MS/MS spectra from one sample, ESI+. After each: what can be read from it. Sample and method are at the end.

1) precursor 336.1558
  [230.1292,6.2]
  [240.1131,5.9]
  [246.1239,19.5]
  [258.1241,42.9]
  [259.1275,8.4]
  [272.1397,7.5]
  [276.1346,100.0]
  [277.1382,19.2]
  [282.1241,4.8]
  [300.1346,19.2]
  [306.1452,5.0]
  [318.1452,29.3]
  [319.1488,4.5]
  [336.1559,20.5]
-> C16H22N3O5+; most likely C16H21N3O5 as [M+H]+. No structure assigned. (p = 0.95). Retention time: 81 s.
Peaks:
336.1559 = C16H22N3O5+ precursor
318.1452 = C16H20N3O4+ (loss of H2O)
306.1452 = C15H20N3O4+ (loss of CH2O)
300.1346 = C16H18N3O3+ (loss of 2 H2O)
282.1241 = C16H16N3O2+ (loss of 3 H2O)
276.1346 = C14H18N3O3+ (loss of C2H4O2)
272.1397 = C15H18N3O2+ (loss of CH2O2 + H2O)
258.1241 = C14H16N3O2+ (loss of C2H6O3)
246.1239 = C13H16N3O2+ (loss of C3H6O3)
240.1131 = C14H14N3O+ (loss of C2H8O4)
230.1292 = C13H16N3O+

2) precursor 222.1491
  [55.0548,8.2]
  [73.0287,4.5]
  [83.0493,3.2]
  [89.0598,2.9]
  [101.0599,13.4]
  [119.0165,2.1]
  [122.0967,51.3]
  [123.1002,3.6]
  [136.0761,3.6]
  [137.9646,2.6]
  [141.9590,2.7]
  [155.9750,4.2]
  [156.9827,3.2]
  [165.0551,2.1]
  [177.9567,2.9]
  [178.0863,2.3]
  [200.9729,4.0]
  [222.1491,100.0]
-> Composition C13H20NO2+; not identified further. (p = 0.98). Retention time: 82 s.
Peaks:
222.1491 = C13H20NO2+ precursor
178.0863 = C10H12NO2+ (loss of C3H8)
136.0761 = C8H10NO+ (loss of C5H10O)
122.0967 = C8H12N+
101.0599 = C5H9O2+
83.0493 = C5H7O+
73.0287 = C3H5O2+
55.0548 = C4H7+

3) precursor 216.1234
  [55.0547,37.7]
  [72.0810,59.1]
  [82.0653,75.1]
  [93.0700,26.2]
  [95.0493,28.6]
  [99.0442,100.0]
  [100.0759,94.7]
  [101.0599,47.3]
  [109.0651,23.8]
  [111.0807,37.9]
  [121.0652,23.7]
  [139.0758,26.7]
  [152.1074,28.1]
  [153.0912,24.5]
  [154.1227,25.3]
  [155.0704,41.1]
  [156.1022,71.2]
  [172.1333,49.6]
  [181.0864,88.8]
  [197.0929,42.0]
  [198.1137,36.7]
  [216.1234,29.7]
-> Composition C10H18NO4+; not identified further. (p = 0.99). Retention time: 83 s.
Peaks:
216.1234 = C10H18NO4+ precursor
198.1137 = C10H16NO3+ (loss of H2O)
181.0864 = C10H13O3+ (loss of H2O + NH3)
172.1333 = C9H18NO2+ (loss of CO2)
156.1022 = C8H14NO2+ (loss of C2H4O2)
155.0704 = C8H11O3+ (loss of C2H7NO)
154.1227 = C9H16NO+ (loss of CH2O3)
153.0912 = C9H13O2+ (loss of CH5NO2)
152.1074 = C9H14NO+ (loss of CH2O2 + H2O)
139.0758 = C8H11O2+ (loss of C2H7NO2)
121.0652 = C8H9O+ (loss of C2H9NO3)
111.0807 = C7H11O+
109.0651 = C7H9O+
101.0599 = C5H9O2+
100.0759 = C5H10NO+
99.0442 = C5H7O2+
95.0493 = C6H7O+
93.0700 = C7H9+
82.0653 = C5H8N+
72.0810 = C4H10N+
55.0547 = C4H7+

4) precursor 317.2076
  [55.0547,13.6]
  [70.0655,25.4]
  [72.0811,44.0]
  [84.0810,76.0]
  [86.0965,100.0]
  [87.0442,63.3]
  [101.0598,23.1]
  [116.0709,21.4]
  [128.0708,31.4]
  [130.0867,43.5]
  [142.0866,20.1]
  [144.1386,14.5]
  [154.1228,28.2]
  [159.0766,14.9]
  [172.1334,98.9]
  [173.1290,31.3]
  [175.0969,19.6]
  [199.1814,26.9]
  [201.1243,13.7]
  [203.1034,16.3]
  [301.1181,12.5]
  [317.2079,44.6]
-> C15H29N2O5+; most likely C15H28N2O5 as [M+H]+. No structure assigned. Likely class: Carboxylic acids and derivatives. (p = 0.94). Retention time: 84 s.
Peaks:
317.2079 = C15H29N2O5+ precursor
203.1034 = C8H15N2O4+
201.1243 = C9H17N2O3+
199.1814 = C11H23N2O+
175.0969 = C8H15O4+
173.1290 = C8H17N2O2+
172.1334 = C9H18NO2+
159.0766 = C6H11N2O3+
154.1228 = C9H16NO+
144.1386 = C8H18NO+
142.0866 = C7H12NO2+
130.0867 = C6H12NO2+
128.0708 = C6H10NO2+
116.0709 = C5H10NO2+
101.0598 = C5H9O2+
87.0442 = C4H7O2+
86.0965 = C5H12N+
84.0810 = C5H10N+
72.0811 = C4H10N+
70.0655 = C4H8N+
55.0547 = C4H7+

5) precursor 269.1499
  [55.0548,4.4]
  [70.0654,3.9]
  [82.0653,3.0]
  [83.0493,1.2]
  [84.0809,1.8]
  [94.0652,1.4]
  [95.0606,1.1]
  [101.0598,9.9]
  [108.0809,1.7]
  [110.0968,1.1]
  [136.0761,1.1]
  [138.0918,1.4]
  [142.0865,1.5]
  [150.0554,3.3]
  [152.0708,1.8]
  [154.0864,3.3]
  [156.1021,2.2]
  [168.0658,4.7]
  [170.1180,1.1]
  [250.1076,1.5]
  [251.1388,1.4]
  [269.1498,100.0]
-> Tentative composition C13H21N2O4+. (p = 0.90). Retention time: 85 s.
Peaks:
269.1498 = C13H21N2O4+ precursor
251.1388 = C13H19N2O3+ (loss of H2O)
170.1180 = C9H16NO2+ (loss of C4H5NO2)
168.0658 = C8H10NO3+
156.1021 = C8H14NO2+
154.0864 = C8H12NO2+
152.0708 = C8H10NO2+
150.0554 = C8H8NO2+
142.0865 = C7H12NO2+
138.0918 = C8H12NO+
136.0761 = C8H10NO+
110.0968 = C7H12N+
108.0809 = C7H10N+
101.0598 = C5H9O2+
95.0606 = C5H7N2+
94.0652 = C6H8N+
84.0809 = C5H10N+
83.0493 = C5H7O+
82.0653 = C5H8N+
70.0654 = C4H8N+
55.0548 = C4H7+

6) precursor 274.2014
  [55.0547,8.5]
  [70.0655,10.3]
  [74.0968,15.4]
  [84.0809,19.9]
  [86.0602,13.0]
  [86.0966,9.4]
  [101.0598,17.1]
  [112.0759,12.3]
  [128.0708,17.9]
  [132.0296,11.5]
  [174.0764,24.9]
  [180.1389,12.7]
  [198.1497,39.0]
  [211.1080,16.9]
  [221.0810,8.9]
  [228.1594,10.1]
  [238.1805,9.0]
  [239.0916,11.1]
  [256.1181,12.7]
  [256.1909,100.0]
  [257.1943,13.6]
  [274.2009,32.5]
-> Composition C14H28NO4+; not identified further. (p = 0.98). Retention time: 86 s.
Peaks:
274.2009 = C14H28NO4+ precursor
256.1909 = C14H26NO3+ (loss of H2O)
238.1805 = C14H24NO2+ (loss of 2 H2O)
228.1594 = C12H22NO3+ (loss of C2H6O)
198.1497 = C11H20NO2+ (loss of C3H8O2)
180.1389 = C11H18NO+ (loss of C3H10O3)
174.0764 = C7H12NO4+
132.0296 = C4H6NO4+
128.0708 = C6H10NO2+
112.0759 = C6H10NO+
101.0598 = C5H9O2+
86.0966 = C5H12N+
86.0602 = C4H8NO+
84.0809 = C5H10N+
74.0968 = C4H12N+
70.0655 = C4H8N+
55.0547 = C4H7+

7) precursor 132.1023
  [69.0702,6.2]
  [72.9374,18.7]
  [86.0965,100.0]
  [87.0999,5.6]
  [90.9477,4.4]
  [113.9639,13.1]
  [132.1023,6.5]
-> C6H14NO2+; most likely C6H13NO2 as [M+H]+. No structure assigned. Likely class: Carboxylic acids and derivatives. (p = 0.98). Retention time: 87 s.
Ranked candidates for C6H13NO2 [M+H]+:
Leucine, CC(C)CC(N)C(=O)O, p=0.22
Isoleucine, CCC(C)C(N)C(=O)O, p=0.12
Norleucine, CCCCC(N)C(=O)O, p=0.05
other, p=0.61
Peaks:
132.1023 = C6H14NO2+ precursor
86.0965 = C5H12N+ (loss of CH2O2)
69.0702 = C5H9+ (loss of CH5NO2)

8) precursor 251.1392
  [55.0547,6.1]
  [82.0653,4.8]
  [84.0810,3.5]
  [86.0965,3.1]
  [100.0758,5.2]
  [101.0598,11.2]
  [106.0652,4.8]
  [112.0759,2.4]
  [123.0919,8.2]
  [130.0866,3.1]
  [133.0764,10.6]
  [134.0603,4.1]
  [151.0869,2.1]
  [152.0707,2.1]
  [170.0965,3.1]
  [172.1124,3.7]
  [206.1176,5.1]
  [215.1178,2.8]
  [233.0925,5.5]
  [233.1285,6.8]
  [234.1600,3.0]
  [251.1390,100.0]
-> C13H19N2O3+; most likely C13H18N2O3 as [M+H]+. No structure assigned. (p = 0.73). Retention time: 89 s.
Peaks:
251.1390 = C13H19N2O3+ precursor
233.1285 = C13H17N2O2+ (loss of H2O)
215.1178 = C13H15N2O+ (loss of 2 H2O)
206.1176 = C12H16NO2+ (loss of CH3NO)
172.1124 = C12H14N+ (loss of CH5NO3)
170.0965 = C12H12N+ (loss of CH7NO3)
152.0707 = C8H10NO2+ (loss of C5H9NO)
151.0869 = C8H11N2O+
134.0603 = C8H8NO+
133.0764 = C8H9N2+
130.0866 = C6H12NO2+
123.0919 = C7H11N2+
112.0759 = C6H10NO+
106.0652 = C7H8N+
101.0598 = C5H9O2+
100.0758 = C5H10NO+
86.0965 = C5H12N+
84.0810 = C5H10N+
82.0653 = C5H8N+
55.0547 = C4H7+

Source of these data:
Species: Homo sapiens
Acquired on: Q Exactive
Study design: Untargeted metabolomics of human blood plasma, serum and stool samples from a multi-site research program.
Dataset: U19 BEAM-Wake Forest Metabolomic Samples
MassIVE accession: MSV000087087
